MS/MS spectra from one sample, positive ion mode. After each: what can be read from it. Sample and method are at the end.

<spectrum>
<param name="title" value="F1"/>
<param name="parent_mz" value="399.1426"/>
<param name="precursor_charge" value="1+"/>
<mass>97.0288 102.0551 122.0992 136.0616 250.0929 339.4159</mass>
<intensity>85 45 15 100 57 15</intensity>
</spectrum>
Composition C15H23N6O5S+; not identified further. Likely class: 5'-deoxyribonucleosides. Retention time: 10.9 min. CE 35.
Peaks: m/z 250.0929 C10H12N5O3+; m/z 136.0616 C5H6N5+; m/z 102.0551 C4H8NO2+; m/z 97.0288 C5H5O2+

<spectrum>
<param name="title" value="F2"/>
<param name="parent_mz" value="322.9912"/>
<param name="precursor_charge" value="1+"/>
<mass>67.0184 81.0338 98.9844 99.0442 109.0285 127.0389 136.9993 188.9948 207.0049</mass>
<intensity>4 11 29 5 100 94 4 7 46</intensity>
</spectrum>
Composition C6H13O11P2+; not identified further. Retention time: 10.9 min. CE 35.
Chance of each structure for C6H14O12P2 [M+H-H2O]+: 30% Fosfructose, O=P(O)(O)OCC1OC(O)(COP(=O)(O)O)C(O)C1O; 7% 1,6-di-O-phosphono-fructose, O=C(COP(=O)(O)O)C(O)C(O)C(O)COP(=O)(O)O; 63% something else
Peaks: m/z 127.0389 C6H7O3+; m/z 109.0285 C6H5O2+; m/z 99.0442 C5H7O2+; m/z 98.9844 H4O4P+; m/z 81.0338 C5H5O+

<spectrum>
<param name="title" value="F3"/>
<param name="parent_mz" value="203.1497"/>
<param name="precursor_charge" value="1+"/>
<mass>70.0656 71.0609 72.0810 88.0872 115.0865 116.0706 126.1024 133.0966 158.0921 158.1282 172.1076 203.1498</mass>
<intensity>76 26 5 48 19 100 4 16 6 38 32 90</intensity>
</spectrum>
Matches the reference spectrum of Symmetric dimethylarginine. Formula C8H18N4O2, ion [M+H]+, structure CN=C(NC)NCCCC(N)C(=O)O. The spectrum does not separate it from N,N-dimethylarginine (CN(C)C(=N)NCCCC(N)C(=O)O). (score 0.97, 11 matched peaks). Retention time: 10.9 min. CE 35.
Peaks: m/z 203.1498 C8H19N4O2+ precursor; m/z 172.1076 C7H14N3O2+ (loss of CH5N); m/z 158.1282 C7H16N3O+ (loss of CH3NO); m/z 133.0966 C5H13N2O2+ (loss of C3H6N2); m/z 126.1024 C6H12N3+ (loss of C2H7NO2); m/z 116.0706 C5H10NO2+ (loss of C3H9N3); m/z 115.0865 C5H11N2O+ (loss of C3H8N2O); m/z 88.0872 C3H10N3+; m/z 72.0810 C4H10N+; m/z 71.0609 C3H7N2+; m/z 70.0656 C4H8N+

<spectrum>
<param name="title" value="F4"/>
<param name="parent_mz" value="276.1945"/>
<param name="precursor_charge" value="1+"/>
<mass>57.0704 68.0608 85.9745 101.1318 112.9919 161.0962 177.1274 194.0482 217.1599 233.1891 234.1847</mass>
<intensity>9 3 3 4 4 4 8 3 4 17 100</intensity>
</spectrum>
Composition C17H26NO2+; not identified further. Retention time: 11.1 min. CE 35.
Chance of each structure for C17H25NO2 [M+H]+: 10% CC(C)(C)c1cc(C2CC(=O)N2)cc(C(C)(C)C)c1O (in silico); 3% 3-(3,5-ditert-butyl-2-hydroxyphenyl)prop-2-enamide, CC(C)(C)c1cc(C=CC(N)=O)c(O)c(C(C)(C)C)c1; 87% something else
Peaks: m/z 234.1847 C15H24NO+ (loss of C2H2O); m/z 233.1891 C16H25O+ (loss of HNCO); m/z 177.1274 C12H17O+ (loss of C5H9NO); m/z 161.0962 C11H13O+; m/z 57.0704 C4H9+

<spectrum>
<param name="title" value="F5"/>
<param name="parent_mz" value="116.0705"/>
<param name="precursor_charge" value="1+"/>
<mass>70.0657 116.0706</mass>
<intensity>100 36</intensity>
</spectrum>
Composition C5H10NO2+; not identified further. Possibly formed in the source. Retention time: 11.4 min. CE 35.
Peaks: m/z 116.0706 C5H10NO2+ precursor; m/z 70.0657 C4H8N+ (loss of CH2O2)

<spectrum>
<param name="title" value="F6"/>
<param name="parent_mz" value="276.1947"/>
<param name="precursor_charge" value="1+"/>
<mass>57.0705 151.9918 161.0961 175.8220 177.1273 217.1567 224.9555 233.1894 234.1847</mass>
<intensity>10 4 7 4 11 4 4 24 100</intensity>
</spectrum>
Composition C17H26NO2+; not identified further. Retention time: 11.5 min. CE 35.
Chance of each structure for C17H25NO2 [M+H]+: 10% CC(C)(C)c1cc(C2CC(=O)N2)cc(C(C)(C)C)c1O (in silico); 3% 3-(3,5-ditert-butyl-2-hydroxyphenyl)prop-2-enamide, CC(C)(C)c1cc(C=CC(N)=O)c(O)c(C(C)(C)C)c1; 87% something else
Peaks: m/z 234.1847 C15H24NO+ (loss of C2H2O); m/z 233.1894 C16H25O+ (loss of HNCO); m/z 177.1273 C12H17O+ (loss of C5H9NO); m/z 161.0961 C11H13O+; m/z 57.0705 C4H9+

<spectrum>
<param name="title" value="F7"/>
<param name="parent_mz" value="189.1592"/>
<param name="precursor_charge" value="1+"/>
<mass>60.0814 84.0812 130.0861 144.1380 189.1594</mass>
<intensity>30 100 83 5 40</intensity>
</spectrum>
Composition C9H21N2O2+; not identified further. Retention time: 11.7 min. CE 35.
Peaks: m/z 189.1594 C9H21N2O2+ precursor; m/z 144.1380 C8H18NO+ (loss of CH3NO); m/z 130.0861 C6H12NO2+ (loss of C3H9N); m/z 84.0812 C5H10N+; m/z 60.0814 C3H10N+

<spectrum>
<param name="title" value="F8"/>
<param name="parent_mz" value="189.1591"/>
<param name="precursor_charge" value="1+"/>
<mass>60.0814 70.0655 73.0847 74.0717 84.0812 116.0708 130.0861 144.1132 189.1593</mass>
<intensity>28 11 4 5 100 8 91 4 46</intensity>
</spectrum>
Composition C9H21N2O2+; not identified further. Likely class: Carboxylic acids and derivatives. Retention time: 12.1 min. CE 35.
Peaks: m/z 189.1593 C9H21N2O2+ precursor; m/z 130.0861 C6H12NO2+ (loss of C3H9N); m/z 116.0708 C5H10NO2+ (loss of C4H11N); m/z 84.0812 C5H10N+; m/z 70.0655 C4H8N+; m/z 60.0814 C3H10N+

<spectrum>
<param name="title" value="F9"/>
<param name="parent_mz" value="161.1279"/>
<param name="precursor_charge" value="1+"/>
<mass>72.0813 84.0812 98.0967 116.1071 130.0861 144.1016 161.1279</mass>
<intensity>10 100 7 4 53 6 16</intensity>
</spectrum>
Level 2: N-Methyllysine | C7H16N2O2 | [M+H]+ | CNCCCCC(N)C(=O)O. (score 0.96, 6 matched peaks). Retention time: 12.2 min. CE 35.
Peaks: m/z 161.1279 C7H17N2O2+ precursor; m/z 144.1016 C7H14NO2+ (loss of NH3); m/z 130.0861 C6H12NO2+ (loss of CH5N); m/z 116.1071 C6H14NO+ (loss of CH3NO); m/z 98.0967 C6H12N+ (loss of CH5NO2); m/z 84.0812 C5H10N+ (loss of C2H7NO2)

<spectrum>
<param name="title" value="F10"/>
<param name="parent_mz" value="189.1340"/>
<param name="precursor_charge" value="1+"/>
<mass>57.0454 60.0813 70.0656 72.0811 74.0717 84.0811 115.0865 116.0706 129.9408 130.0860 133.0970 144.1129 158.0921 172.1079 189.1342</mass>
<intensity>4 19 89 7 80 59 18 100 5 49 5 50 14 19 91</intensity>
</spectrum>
[M+H]+ of C7H16N4O2. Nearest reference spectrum Targinine, CNC(=N)NCCCC(N)C(=O)O; the fit is partial, so an isomer is as likely. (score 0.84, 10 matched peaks). Retention time: 12.2 min. CE 35.
Peaks: m/z 189.1342 C7H17N4O2+ precursor; m/z 172.1079 C7H14N3O2+ (loss of NH3); m/z 158.0921 C6H12N3O2+ (loss of CH5N); m/z 144.1129 C6H14N3O+ (loss of CH3NO); m/z 133.0970 C5H13N2O2+ (loss of C2H4N2); m/z 116.0706 C5H10NO2+ (loss of C2H7N3); m/z 115.0865 C5H11N2O+ (loss of C2H6N2O); m/z 72.0811 C4H10N+; m/z 70.0656 C4H8N+; m/z 57.0454 C2H5N2+

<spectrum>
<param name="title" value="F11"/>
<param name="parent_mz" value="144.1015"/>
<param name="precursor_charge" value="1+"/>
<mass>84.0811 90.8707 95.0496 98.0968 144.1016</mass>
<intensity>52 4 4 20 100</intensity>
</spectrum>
Composition C7H14NO2+; not identified further. Retention time: 12.3 min. CE 35.
Peaks: m/z 144.1016 C7H14NO2+ precursor; m/z 98.0968 C6H12N+ (loss of CH2O2); m/z 95.0496 C6H7O+ (loss of CH7NO); m/z 84.0811 C5H10N+ (loss of C2H4O2)

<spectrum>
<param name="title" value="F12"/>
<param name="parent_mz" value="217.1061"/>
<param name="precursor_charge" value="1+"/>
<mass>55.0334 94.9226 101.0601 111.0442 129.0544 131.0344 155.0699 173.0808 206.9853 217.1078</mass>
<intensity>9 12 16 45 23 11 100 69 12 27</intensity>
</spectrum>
Likely formula C10H16O5 ([M+H]+, ion C10H17O5+). Retention time: 12.5 min. CE 35.
Chance of each structure: 30% Lactone G (AA-DEG), O=C1CCCCC(=O)OCCOCCO1 as [M+H]+; 17% bis(2-hydroxyethyl) hexanedioate, O=C(CCCCC(=O)OCCO)OCCO as [M+H-H2O]+; 53% something else
Peaks: m/z 217.1078 C10H17O5+ precursor; m/z 173.0808 C8H13O4+ (loss of C2H4O); m/z 155.0699 C8H11O3+ (loss of C2H6O2); m/z 131.0344 C5H7O4+ (loss of C5H10O); m/z 129.0544 C6H9O3+ (loss of C4H8O2); m/z 111.0442 C6H7O2+; m/z 101.0601 C5H9O2+

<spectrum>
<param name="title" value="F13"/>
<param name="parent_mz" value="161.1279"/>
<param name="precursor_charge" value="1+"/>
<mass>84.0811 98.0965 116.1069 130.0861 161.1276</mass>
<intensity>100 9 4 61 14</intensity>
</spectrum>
Level 2: N-Methyllysine | C7H16N2O2 | [M+H]+ | C(CCC(N)C(=O)O)CNC No standard was run, so an isomer is possible. Retention time: 12.6 min. CE 35.
Peaks: m/z 161.1276 C7H17N2O2+ precursor; m/z 130.0861 C6H12NO2+ (loss of CH5N); m/z 116.1069 C6H14NO+ (loss of CH3NO); m/z 98.0965 C6H12N+ (loss of CH5NO2); m/z 84.0811 C5H10N+ (loss of C2H7NO2)

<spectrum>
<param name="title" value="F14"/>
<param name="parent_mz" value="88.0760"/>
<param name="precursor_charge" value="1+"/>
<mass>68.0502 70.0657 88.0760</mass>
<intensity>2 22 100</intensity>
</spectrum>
Likely formula C4H9NO ([M+H]+, ion C4H10NO+). Retention time: 12.6 min. CE 35.
Chance of each structure: 9% 2-(1-Aziridinyl)ethanol, OCCN1CC1 as [M+H]+; 6% Morpholine, C1COCCN1 as [M+H]+; 5% Diethanolamine, OCCNCCO as [M+H-H2O]+; 4% pyrrolidin-3-ol, OC1CCNC1 as [M+H]+; 76% something else
Peaks: m/z 88.0760 C4H10NO+ precursor; m/z 70.0657 C4H8N+ (loss of H2O)

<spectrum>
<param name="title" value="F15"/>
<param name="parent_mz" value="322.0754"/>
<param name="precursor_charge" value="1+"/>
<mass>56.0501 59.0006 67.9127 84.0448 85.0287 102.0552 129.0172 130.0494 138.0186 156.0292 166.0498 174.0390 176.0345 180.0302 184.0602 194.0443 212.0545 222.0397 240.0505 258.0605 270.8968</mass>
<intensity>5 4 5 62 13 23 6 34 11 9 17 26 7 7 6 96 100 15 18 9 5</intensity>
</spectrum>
Likely formula C11H15NO10 ([M+H]+, ion C11H16NO10+). Retention time: 12.7 min. CE 35.
Chance of each structure for C11H15NO10 [M+H]+: 30% O=C(O)CCC(NC(=O)CC(O)(CC(=O)O)C(=O)O)C(=O)O; 23% O=C(O)CCC(NC(=O)C(O)(CC(=O)O)CC(=O)O)C(=O)O; 5% NC(CCC(=O)O)C(=O)OC(CC(=O)O)(CC(=O)O)C(=O)O; 42% something else
Peaks: m/z 258.0605 C10H12NO7+ (loss of CH2O2 + H2O); m/z 240.0505 C10H10NO6+ (loss of CH6O4); m/z 222.0397 C10H8NO5+; m/z 212.0545 C9H10NO5+; m/z 194.0443 C9H8NO4+; m/z 184.0602 C8H10NO4+; m/z 176.0345 C9H6NO3+; m/z 174.0390 C6H8NO5+; m/z 166.0498 C8H8NO3+; m/z 156.0292 C6H6NO4+; m/z 138.0186 C6H4NO3+; m/z 130.0494 C5H8NO3+; m/z 129.0172 C5H5O4+; m/z 102.0552 C4H8NO2+; m/z 85.0287 C4H5O2+; m/z 84.0448 C4H6NO+; m/z 56.0501 C3H6N+

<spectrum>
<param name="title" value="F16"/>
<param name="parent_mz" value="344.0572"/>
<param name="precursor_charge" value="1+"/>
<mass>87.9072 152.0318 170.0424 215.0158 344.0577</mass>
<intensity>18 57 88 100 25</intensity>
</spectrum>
Likely formula C11H15NO10 ([M+Na]+, ion C11H15NNaO10+). Likely class: Carboxylic acids and derivatives. Retention time: 12.7 min. CE 35.
Chance of each structure for C11H15NO10 [M+Na]+: 16% O=C(O)CCC(NC(=O)CC(O)(CC(=O)O)C(=O)O)C(=O)O; 5% O=C(O)CCC(NC(=O)C(O)(CC(=O)O)CC(=O)O)C(=O)O; 5% NC(CCC(=O)OC(CC(=O)O)(CC(=O)O)C(=O)O)C(=O)O; 4% NC(CCC(=O)O)C(=O)OC(CC(=O)O)(CC(=O)O)C(=O)O; 70% something else
Peaks: m/z 344.0577 C11H15NNaO10+ precursor; m/z 215.0158 C6H8NaO7+; m/z 170.0424 C5H9NNaO4+; m/z 152.0318 C5H7NNaO3+

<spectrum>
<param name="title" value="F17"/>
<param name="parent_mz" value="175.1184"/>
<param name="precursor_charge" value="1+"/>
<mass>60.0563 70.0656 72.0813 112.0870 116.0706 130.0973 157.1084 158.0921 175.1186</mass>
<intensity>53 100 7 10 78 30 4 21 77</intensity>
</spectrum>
C6H14N4O2, seen as [M+H]+. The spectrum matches Arginine, NC(N)=NCCCC(N)C(=O)O (MSI level 2). Retention time: 13.3 min. CE 35.
Peaks: m/z 175.1186 C6H15N4O2+ precursor; m/z 158.0921 C6H12N3O2+ (loss of NH3); m/z 157.1084 C6H13N4O+ (loss of H2O); m/z 130.0973 C5H12N3O+ (loss of CH3NO); m/z 116.0706 C5H10NO2+ (*CCCC(N)C(=O)O); m/z 112.0870 C5H10N3+ (loss of CH5NO2); m/z 72.0813 C4H10N+; m/z 70.0656 C4H8N+

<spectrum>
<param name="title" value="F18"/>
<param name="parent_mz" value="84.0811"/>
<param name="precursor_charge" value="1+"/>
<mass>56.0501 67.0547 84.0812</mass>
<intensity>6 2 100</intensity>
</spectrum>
Composition C5H10N+; not identified further. Retention time: 13.4 min. CE 35.
Chance of each structure for C5H11NO [M+H-H2O]+: 17% Prolinol, OCC1CCCN1; 83% something else
Peaks: m/z 84.0812 C5H10N+ precursor; m/z 67.0547 C5H7+ (loss of NH3); m/z 56.0501 C3H6N+ (loss of C2H4)

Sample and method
Sample origin: Mus musculus
Mass spectrometer: Thermo Q Exactive Orbitrap
Run details: method: HILIC, polarity switching, 13C-glucose tracing; genotype: Akita (diabetic dam); material: placenta; chromatography: HILIC; SeQuant ZIC-HILIC (150 x 2.1mm,5um)
Study: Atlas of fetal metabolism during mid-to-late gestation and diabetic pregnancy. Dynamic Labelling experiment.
